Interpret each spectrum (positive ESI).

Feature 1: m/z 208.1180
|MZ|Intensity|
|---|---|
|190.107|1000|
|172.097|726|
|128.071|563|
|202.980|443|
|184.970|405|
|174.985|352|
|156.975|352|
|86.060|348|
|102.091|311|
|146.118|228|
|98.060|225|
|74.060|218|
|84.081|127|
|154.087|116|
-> Ion C8H18NO5+, likely [M+H]+ of C8H17NO5; structure open. Confidence 0.97. RT 0.3 min.
Annotated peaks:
190.107 C8H16NO4+ loss of H2O
172.097 C8H14NO3+ loss of 2 H2O
154.087 C8H12NO2+ loss of 3 H2O
146.118 C7H16NO2+ loss of CH2O3
128.071 C6H10NO2+ loss of C2H8O3
102.091 C5H12NO+
98.060 C5H8NO+
86.060 C4H8NO+
84.081 C5H10N+
74.060 C3H8NO+

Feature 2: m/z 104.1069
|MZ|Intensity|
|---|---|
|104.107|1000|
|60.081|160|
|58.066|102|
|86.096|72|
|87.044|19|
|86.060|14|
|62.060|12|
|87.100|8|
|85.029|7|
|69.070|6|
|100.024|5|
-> Ion formula C5H14NO+; adduct and structure open. Confidence 1.00. RT 0.3 min.
Annotated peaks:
104.107 C5H14NO+ precursor
86.096 C5H12N+ loss of H2O
62.060 C2H8NO+ loss of C3H6
60.081 C3H10N+ loss of C2H4O
58.066 C3H8N+ loss of C2H6O

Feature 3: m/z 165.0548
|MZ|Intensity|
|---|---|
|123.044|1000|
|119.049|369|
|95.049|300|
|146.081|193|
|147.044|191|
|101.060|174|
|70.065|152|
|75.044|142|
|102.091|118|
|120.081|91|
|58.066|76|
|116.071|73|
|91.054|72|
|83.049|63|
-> The ion is best explained as C9H9O3+. RT 0.3 min.
Annotated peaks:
147.044 C9H7O2+ loss of H2O
123.044 C7H7O2+ loss of C2H2O
119.049 C8H7O+ loss of CH2O2
95.049 C6H7O+ loss of C3H2O2
91.054 C7H7+ loss of C2H2O3
83.049 C5H7O+ loss of C4H2O2

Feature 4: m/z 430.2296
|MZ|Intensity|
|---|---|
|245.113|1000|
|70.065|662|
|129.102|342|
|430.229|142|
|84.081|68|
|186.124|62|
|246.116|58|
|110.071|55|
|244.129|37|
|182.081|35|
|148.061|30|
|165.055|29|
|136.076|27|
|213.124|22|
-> Ion C18H32N5O7+, likely [M+H]+ of C18H31N5O7; structure open. Confidence 1.00. RT 0.3 min.
Annotated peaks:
430.229 C18H32N5O7+ precursor
245.113 C10H17N2O5+
186.124 C8H16N3O2+
129.102 C6H13N2O+
110.071 C5H8N3+
84.081 C5H10N+
70.065 C4H8N+
Ranked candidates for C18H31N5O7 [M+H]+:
NCCCCC(NC(=O)CN)C(=O)N1CCCC1C(=O)NC(CCC(=O)O)C(=O)O (in silico) (19%)
something else (81%)

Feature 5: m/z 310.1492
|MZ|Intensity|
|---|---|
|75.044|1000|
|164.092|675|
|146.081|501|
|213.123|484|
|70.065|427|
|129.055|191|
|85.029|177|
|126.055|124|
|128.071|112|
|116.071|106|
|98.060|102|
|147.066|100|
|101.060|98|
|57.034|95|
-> Tentative composition C12H24NO8+. Confidence 0.77. RT 0.4 min.
Annotated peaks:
164.092 C6H14NO4+
147.066 C6H11O4+
146.081 C6H12NO3+
129.055 C6H9O3+
128.071 C6H10NO2+
126.055 C6H8NO2+
116.071 C5H10NO2+
101.060 C5H9O2+
98.060 C5H8NO+
85.029 C4H5O2+
75.044 C3H7O2+
70.065 C4H8N+
57.034 C3H5O+

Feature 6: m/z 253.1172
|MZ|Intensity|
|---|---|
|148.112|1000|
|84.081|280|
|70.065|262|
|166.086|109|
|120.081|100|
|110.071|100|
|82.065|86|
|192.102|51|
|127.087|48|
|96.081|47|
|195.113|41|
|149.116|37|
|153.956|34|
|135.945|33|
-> Ion formula C12H17N2O4+; adduct and structure open. Confidence 0.91. RT 0.7 min.
Annotated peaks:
195.113 C10H15N2O2+ loss of C2H2O2
192.102 C11H14NO2+ loss of CH3NO2
166.086 C9H12NO2+ loss of C3H5NO2
148.112 C10H14N+
127.087 C6H11N2O+
120.081 C8H10N+
96.081 C6H10N+
84.081 C5H10N+
82.065 C5H8N+
70.065 C4H8N+

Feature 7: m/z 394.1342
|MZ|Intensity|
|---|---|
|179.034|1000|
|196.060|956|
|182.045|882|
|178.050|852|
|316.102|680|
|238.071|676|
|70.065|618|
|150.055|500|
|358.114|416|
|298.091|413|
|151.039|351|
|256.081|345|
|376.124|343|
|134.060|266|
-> Ion formula C15H24NO11+; adduct and structure open. Confidence 1.00. RT 0.7 min.
Annotated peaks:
376.124 C15H22NO10+ loss of H2O
358.114 C15H20NO9+ loss of 2 H2O
316.102 C13H18NO8+ loss of C2H6O3
298.091 C13H16NO7+ loss of C2H8O4
256.081 C11H14NO6+
196.060 C9H10NO4+
182.045 C8H8NO4+
179.034 C9H7O4+
178.050 C9H8NO3+
151.039 C8H7O3+
150.055 C8H8NO2+
134.060 C8H8NO+
70.065 C4H8N+

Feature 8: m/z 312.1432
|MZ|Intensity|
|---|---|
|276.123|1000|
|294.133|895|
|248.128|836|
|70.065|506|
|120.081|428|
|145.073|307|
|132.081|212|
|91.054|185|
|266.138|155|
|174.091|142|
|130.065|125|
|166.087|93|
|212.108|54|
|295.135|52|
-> Ion C15H22NO6+, likely [M+H]+ of C15H21NO6; structure open. Confidence 0.97. RT 0.7 min.
Annotated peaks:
294.133 C15H20NO5+ loss of H2O
276.123 C15H18NO4+ loss of 2 H2O
266.138 C14H20NO4+ loss of CH2O2
248.128 C14H18NO3+ loss of CH2O2 + H2O
212.108 C14H14NO+
174.091 C11H12NO+
166.087 C9H12NO2+
132.081 C9H10N+
130.065 C9H8N+
120.081 C8H10N+
91.054 C7H7+
70.065 C4H8N+
Ranked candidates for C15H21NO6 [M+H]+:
CC1OC(O)(CNC(Cc2ccccc2)C(=O)O)C(O)C1O (in silico) (13%)
something else (87%)

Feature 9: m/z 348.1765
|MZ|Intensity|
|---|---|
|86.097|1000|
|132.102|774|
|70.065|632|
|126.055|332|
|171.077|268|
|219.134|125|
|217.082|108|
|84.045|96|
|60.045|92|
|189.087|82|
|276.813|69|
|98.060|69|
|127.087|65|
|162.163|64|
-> Ion C14H26N3O7+, likely [M+H]+ of C14H25N3O7; structure open. Confidence 0.96. RT 0.8 min.
Annotated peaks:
219.134 C9H19N2O4+
217.082 C8H13N2O5+
189.087 C7H13N2O4+
171.077 C7H11N2O3+
132.102 C6H14NO2+
127.087 C6H11N2O+
126.055 C6H8NO2+
98.060 C5H8NO+
86.097 C5H12N+
84.045 C4H6NO+
70.065 C4H8N+
60.045 C2H6NO+
Ranked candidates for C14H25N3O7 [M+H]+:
Glu-Ser-Leu, CC(C)CC(NC(=O)C(CO)NC(=O)C(N)CCC(=O)O)C(=O)O (10%)
Glu-Ser-Ile, CCC(C)C(NC(=O)C(CO)NC(=O)C(N)CCC(=O)O)C(=O)O (4%)
something else (86%)

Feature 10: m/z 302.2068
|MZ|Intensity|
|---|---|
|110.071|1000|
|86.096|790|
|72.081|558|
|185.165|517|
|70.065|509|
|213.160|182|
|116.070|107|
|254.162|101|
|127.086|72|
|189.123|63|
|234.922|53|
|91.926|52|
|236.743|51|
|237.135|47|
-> Ion C14H28N3O4+, likely [M+H]+ of C14H27N3O4; structure open. Confidence 0.92. RT 0.8 min.
Annotated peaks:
254.162 C13H22N2O3+•
213.160 C11H21N2O2+ loss of C3H7NO2
189.123 C8H17N2O3+
185.165 C10H21N2O+
127.086 C6H11N2O+
116.070 C5H10NO2+
110.071 C5H8N3+
86.096 C5H12N+
72.081 C4H10N+
70.065 C4H8N+
Ranked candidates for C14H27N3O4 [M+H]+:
Ile-Val-Ala, CCC(C)C(N)C(=O)NC(C(=O)NC(C)C(=O)O)C(C)C (23%)
Val-Ile-Ala, CCC(C)C(NC(=O)C(N)C(C)C)C(=O)NC(C)C(=O)O (4%)
Leu-Val-Ala, CC(C)CC(N)C(=O)NC(C(=O)NC(C)C(=O)O)C(C)C (3%)
something else (70%)

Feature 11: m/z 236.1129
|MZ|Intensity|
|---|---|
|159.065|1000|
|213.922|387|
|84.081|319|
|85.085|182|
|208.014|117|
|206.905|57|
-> Ion formula C9H18NO6+; adduct and structure open. Confidence 0.97. RT 2.9 min.
Annotated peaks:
159.065 C7H11O4+ loss of C2H7NO2

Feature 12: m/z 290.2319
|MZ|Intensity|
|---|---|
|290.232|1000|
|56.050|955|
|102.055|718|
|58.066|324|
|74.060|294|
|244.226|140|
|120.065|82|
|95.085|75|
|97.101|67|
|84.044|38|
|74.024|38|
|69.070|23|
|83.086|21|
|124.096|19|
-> Ion C15H32NO4+, likely [M+H]+ of C15H31NO4; structure open. Confidence 0.90. RT 3.7 min.
Annotated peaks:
290.232 C15H32NO4+ precursor
244.226 C14H30NO2+ loss of CH2O2
120.065 C4H10NO3+
102.055 C4H8NO2+
97.101 C7H13+
95.085 C7H11+
74.060 C3H8NO+
58.066 C3H8N+
56.050 C3H6N+

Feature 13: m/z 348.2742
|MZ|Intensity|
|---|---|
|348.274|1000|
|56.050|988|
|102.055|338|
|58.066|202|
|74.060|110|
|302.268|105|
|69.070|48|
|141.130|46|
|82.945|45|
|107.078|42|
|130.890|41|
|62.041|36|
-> Ion C18H38NO5+, likely [M+H]+ of C18H37NO5; structure open. Confidence 0.99. RT 4.2 min.
Annotated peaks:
348.274 C18H38NO5+ precursor
302.268 C17H36NO3+ loss of CH2O2
102.055 C4H8NO2+
74.060 C3H8NO+
69.070 C5H9+
58.066 C3H8N+
56.050 C3H6N+

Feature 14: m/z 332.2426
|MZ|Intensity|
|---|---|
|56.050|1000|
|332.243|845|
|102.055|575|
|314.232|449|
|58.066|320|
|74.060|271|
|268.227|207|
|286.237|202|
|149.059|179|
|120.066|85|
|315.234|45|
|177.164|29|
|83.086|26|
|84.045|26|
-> Ion C17H34NO5+, likely [M+H]+ of C17H33NO5; structure open. Confidence 0.98. RT 4.3 min.
Annotated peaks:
332.243 C17H34NO5+ precursor
314.232 C17H32NO4+ loss of H2O
286.237 C16H32NO3+ loss of CH2O2
268.227 C16H30NO2+ loss of CH2O2 + H2O
149.059 C9H9O2+
120.066 C4H10NO3+
102.055 C4H8NO2+
74.060 C3H8NO+
58.066 C3H8N+
56.050 C3H6N+

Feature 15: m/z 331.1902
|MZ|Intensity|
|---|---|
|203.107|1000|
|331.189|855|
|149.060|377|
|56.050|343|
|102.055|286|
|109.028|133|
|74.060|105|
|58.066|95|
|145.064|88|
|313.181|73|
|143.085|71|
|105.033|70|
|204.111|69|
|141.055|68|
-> Ion formula C20H27O4+; adduct and structure open. Confidence 0.94. RT 4.6 min.
Annotated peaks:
331.189 C20H27O4+ precursor
313.181 C20H25O3+ loss of H2O
203.107 C13H15O2+
149.060 C9H9O2+
145.064 C10H9O+
143.085 C11H11+
141.055 C7H9O3+
109.028 C6H5O2+
105.033 C7H5O+

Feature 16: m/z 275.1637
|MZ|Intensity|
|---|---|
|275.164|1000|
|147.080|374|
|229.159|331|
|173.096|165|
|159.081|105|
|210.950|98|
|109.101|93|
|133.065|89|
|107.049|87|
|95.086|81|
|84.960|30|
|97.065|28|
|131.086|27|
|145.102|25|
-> Ion formula C17H23O3+; adduct and structure open. Confidence 1.00. RT 4.6 min.
Annotated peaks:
275.164 C17H23O3+ precursor
229.159 C16H21O+ loss of CH2O2
173.096 C12H13O+
159.081 C11H11O+
147.080 C10H11O+
145.102 C11H13+
133.065 C9H9O+
131.086 C10H11+
109.101 C8H13+
107.049 C7H7O+
97.065 C6H9O+
95.086 C7H11+

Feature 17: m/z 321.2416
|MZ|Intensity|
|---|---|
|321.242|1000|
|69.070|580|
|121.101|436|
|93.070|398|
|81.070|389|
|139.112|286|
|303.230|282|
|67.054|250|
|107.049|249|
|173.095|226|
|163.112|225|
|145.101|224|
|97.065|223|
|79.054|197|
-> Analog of FA 18:4 ethyl ester; mass difference +15.9949, +O. Likely C20H32O3, observed as [M+H]+. Treat the relationship as a lead only. RT 5.8 min.
Annotated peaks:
321.242 C20H33O3+ precursor
173.095 C12H13O+
163.112 C11H15O+
145.101 C11H13+
139.112 C9H15O+
121.101 C9H13+
107.049 C7H7O+
97.065 C6H9O+
93.070 C7H9+
81.070 C6H9+
79.054 C6H7+
69.070 C5H9+
67.054 C5H7+

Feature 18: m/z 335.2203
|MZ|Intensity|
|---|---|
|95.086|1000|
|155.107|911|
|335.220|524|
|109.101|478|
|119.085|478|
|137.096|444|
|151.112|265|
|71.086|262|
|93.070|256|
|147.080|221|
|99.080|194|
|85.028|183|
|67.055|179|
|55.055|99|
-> Ion formula C20H31O4+; adduct and structure open. Confidence 0.98. RT 5.9 min.
Annotated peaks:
335.220 C20H31O4+ precursor
155.107 C9H15O2+
151.112 C10H15O+
147.080 C10H11O+
137.096 C9H13O+
119.085 C9H11+
109.101 C8H13+
99.080 C6H11O+
95.086 C7H11+
93.070 C7H9+
85.028 C4H5O2+
71.086 C5H11+
67.055 C5H7+
55.055 C4H7+

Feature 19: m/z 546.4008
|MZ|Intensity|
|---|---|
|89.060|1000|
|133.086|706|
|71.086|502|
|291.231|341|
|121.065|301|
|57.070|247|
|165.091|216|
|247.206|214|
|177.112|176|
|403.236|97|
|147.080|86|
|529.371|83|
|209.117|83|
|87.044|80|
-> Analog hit: Nonoxynol-9 | CCCCCCCCCc1ccc(OCCOCCOCCOCCOCCOCCOCCOCCOCCO)cc1 | [M+NH4]+ | delta -88.0524 | -C4H8O2. So [M+NH4]+ of C29H52O8. Treat the relationship as a lead only. RT 6.6 min.
Annotated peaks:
529.371 C29H53O8+ loss of NH3
291.231 C19H31O2+
247.206 C17H27O+
209.117 C12H17O3+
165.091 C10H13O2+
147.080 C10H11O+
121.065 C8H9O+
87.044 C4H7O2+
71.086 C5H11+
57.070 C4H9+

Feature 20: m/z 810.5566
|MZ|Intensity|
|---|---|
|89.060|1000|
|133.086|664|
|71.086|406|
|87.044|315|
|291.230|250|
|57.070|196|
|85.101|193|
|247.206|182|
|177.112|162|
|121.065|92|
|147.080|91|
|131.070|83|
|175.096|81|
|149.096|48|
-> Ion C41H80NO14+, likely [M+NH4]+ of C41H76O14; structure open. Class: Phenol ethers. Confidence 0.94. RT 6.6 min.
Annotated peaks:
247.206 C17H27O+
177.112 C8H17O4+
175.096 C8H15O4+
149.096 C10H13O+
147.080 C10H11O+
133.086 C6H13O3+
131.070 C6H11O3+
121.065 C8H9O+
89.060 C4H9O2+
87.044 C4H7O2+
85.101 C6H13+
71.086 C5H11+
57.070 C4H9+
Ranked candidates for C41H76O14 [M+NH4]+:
CCCCCCCCCc1ccc(OCCOCCOCCOCCOCCOCCOCCOCCOCCOCCOCCOCCOCCO)cc1 (46%)
CCCCCCC(C)(C)c1ccc(OCCOCCOCCOCCOCCOCCOCCOCCOCCOCCOCCOCCOCCO)cc1 (7%)
CCC(C)CCC(CC)c1ccc(OCCOCCOCCOCCOCCOCCOCCOCCOCCOCCOCCOCCOCCO)cc1 (5%)
CCCCCC(C)(CC)c1ccc(OCCOCCOCCOCCOCCOCCOCCOCCOCCOCCOCCOCCOCCO)cc1 (4%)
something else (38%)

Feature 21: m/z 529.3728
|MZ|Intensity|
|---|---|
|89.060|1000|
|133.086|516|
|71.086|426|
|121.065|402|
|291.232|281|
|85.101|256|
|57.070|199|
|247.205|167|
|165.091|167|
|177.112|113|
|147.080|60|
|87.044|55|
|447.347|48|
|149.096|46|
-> Ion C29H53O8+, likely [M+H]+ of C29H52O8; structure open. Confidence 0.98. RT 6.7 min.
Annotated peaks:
447.347 C28H47O4+ loss of CH6O4
291.232 C19H31O2+
247.205 C17H27O+
165.091 C10H13O2+
149.096 C10H13O+
147.080 C10H11O+
121.065 C8H9O+
87.044 C4H7O2+
85.101 C6H13+
71.086 C5H11+
57.070 C4H9+
Ranked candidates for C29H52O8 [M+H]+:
CCCCCCCCCc1ccc(OCCOCCOCCOCCOCCOCCOCCO)cc1 (43%)
CCCCCCC(C)(C)c1ccc(OCCOCCOCCOCCOCCOCCOCCO)cc1 (5%)
CCCCCCCCCc1ccccc1OCCOCCOCCOCCOCCOCCOCCO (3%)
something else (49%)

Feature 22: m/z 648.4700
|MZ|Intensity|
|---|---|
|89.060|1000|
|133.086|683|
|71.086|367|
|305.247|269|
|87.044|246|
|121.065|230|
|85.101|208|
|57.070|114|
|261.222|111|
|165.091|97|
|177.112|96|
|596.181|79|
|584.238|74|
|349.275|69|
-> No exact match. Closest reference: Nonoxynol-9, CCCCCCCCCc1ccc(OCCOCCOCCOCCOCCOCCOCCOCCOCCO)cc1 ([M+NH4]+ 634.4525), shifted by +14.0157 (+CH2). Ion C34H66NO10+, neutral C34H62O10. Suggests one more CH2 (methylated form or homolog). Treat the relationship as a lead only. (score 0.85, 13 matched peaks). RT 6.9 min.
Annotated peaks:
349.275 C22H37O3+
305.247 C20H33O2+
261.222 C18H29O+
165.091 C10H13O2+
121.065 C8H9O+
87.044 C4H7O2+
85.101 C6H13+
71.086 C5H11+
57.070 C4H9+

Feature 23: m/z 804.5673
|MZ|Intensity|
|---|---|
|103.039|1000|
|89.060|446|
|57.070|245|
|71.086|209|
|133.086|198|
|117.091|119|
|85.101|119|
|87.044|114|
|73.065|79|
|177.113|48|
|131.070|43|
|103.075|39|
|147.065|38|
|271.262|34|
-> Ion C39H82NO15+, likely [M+NH4]+ of C39H78O15; structure open. Confidence 0.98. RT 7.2 min.
Annotated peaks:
177.113 C8H17O4+
133.086 C6H13O3+
131.070 C6H11O3+
117.091 C6H13O2+
103.039 C4H7O3+
89.060 C4H9O2+
87.044 C4H7O2+
85.101 C6H13+
73.065 C4H9O+
71.086 C5H11+
57.070 C4H9+
Ranked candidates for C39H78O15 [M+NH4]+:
CCCCCCCCCCCCCOCCOCCOCCOCCOCCOCCOCCOCCOCCOCCOCCOCCOCC(=O)O (44%)
CCCCCCCCCCCCCOC(=O)COCCOCCOCCOCCOCCOCCOCCOCCOCCOCCOCCOCCO (in silico) (3%)
CCCCCCCCCCCCOCCOCCOCCOCCOCCOCCOCCOCCOCCOCCOCCOCCOCC(=O)OC (3%)
something else (50%)

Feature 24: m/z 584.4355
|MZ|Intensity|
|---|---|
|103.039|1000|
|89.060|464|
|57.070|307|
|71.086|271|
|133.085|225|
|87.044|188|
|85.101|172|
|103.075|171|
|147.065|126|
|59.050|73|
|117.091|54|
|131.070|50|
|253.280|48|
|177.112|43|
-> Ion C29H62NO10+, likely [M+NH4]+ of C29H58O10; structure open. Confidence 0.98. RT 7.3 min.
Annotated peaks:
177.112 C8H17O4+
147.065 C6H11O4+
133.085 C6H13O3+
131.070 C6H11O3+
117.091 C6H13O2+
103.075 C5H11O2+
103.039 C4H7O3+
89.060 C4H9O2+
87.044 C4H7O2+
85.101 C6H13+
71.086 C5H11+
59.050 C3H7O+
57.070 C4H9+
Ranked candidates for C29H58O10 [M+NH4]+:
CCCCCCCCCCCCCOCCOCCOCCOCCOCCOCCOCCOCC(=O)O (50%)
something else (50%)

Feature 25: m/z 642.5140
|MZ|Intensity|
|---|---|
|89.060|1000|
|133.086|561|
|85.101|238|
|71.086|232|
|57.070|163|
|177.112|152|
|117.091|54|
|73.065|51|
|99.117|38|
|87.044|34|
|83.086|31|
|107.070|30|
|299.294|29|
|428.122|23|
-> Ion C33H72NO10+, likely [M+NH4]+ of C33H68O10; structure open. Class: Organooxygen compounds. Confidence 0.96. RT 8.0 min.
Annotated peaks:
177.112 C8H17O4+
133.086 C6H13O3+
117.091 C6H13O2+
89.060 C4H9O2+
85.101 C6H13+
73.065 C4H9O+
71.086 C5H11+
57.070 C4H9+
Ranked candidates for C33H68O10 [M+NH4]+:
CCCCCCCCCCCCCCCOCCOCCOCCOCCOCCOCCOCCOCCOCCO (30%)
something else (70%)

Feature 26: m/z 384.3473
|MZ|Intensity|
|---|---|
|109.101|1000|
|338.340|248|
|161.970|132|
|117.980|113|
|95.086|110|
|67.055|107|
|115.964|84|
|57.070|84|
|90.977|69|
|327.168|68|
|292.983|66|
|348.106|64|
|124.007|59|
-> Ion formula C23H46NO3+; adduct and structure open. Confidence 0.98. RT 8.3 min.
Annotated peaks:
338.340 C22H44NO+ loss of CH2O2
109.101 C8H13+
95.086 C7H11+
67.055 C5H7+
57.070 C4H9+

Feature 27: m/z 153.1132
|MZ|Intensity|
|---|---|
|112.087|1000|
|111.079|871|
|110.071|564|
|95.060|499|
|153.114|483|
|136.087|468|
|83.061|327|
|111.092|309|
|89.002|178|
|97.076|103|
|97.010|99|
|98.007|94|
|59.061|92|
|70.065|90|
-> Ion formula C7H13N4+; adduct and structure open. Confidence 1.00. RT 10.0 min.
Annotated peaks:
153.114 C7H13N4+ precursor
136.087 C7H10N3+ loss of NH3
112.087 C5H10N3+ loss of C2H3N
111.092 C6H11N2+ loss of CH2N2
110.071 C5H8N3+ loss of C2H5N
97.076 C5H9N2+ loss of C2H4N2
95.060 C5H7N2+ loss of C2H6N2
83.061 C4H7N2+ loss of C3H6N2
70.065 C4H8N+ loss of C3H5N3
59.061 C2H7N2+ loss of C5H6N2

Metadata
Organism or sample type: Homo sapiens
Instrument: Q Exactive
Sample metadata: material: saliva; extract: 80% methanol; time: 19:00 h
Title: SEED - Saliva Dataset
Keywords: saliva, human, SEED
MassIVE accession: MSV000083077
